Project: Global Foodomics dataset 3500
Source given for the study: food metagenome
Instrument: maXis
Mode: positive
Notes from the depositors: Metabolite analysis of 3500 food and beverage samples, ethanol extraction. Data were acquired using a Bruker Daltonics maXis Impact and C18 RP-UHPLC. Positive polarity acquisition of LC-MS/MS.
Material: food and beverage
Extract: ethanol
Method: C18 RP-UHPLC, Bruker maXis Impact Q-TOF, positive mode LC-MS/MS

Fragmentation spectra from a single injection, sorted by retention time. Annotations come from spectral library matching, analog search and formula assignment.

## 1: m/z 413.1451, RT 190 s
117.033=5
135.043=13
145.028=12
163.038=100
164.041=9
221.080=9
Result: C19H25O10+; most likely C19H24O10 as [M+H]+. No structure assigned.

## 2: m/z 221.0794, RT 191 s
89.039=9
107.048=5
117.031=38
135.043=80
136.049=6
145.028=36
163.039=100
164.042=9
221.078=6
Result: Peaks explained: 163.039 C9H7O3+, 145.028 C9H5O2+, 135.043 C8H7O2+. Composition C12H13O4+; not identified further. Class: Cinnamic acids and derivatives.

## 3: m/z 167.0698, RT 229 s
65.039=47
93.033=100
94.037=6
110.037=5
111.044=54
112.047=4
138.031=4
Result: Neutral formula C9H10O3 ([M+H]+); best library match 3-Ethoxy-4-hydroxybenzaldehyde, SMILES c1cc(C=O)cc(OCC)c1O. Belongs to Organic oxygen compounds > Organooxygen compounds.

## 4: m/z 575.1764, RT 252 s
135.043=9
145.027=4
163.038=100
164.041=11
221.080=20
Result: Fragment formulas: 221.080 C12H13O4+, 163.038 C9H7O3+, 145.027 C9H5O2+, 135.043 C8H7O2+. Composition C28H31O13+; not identified further. Class: Organooxygen compounds.
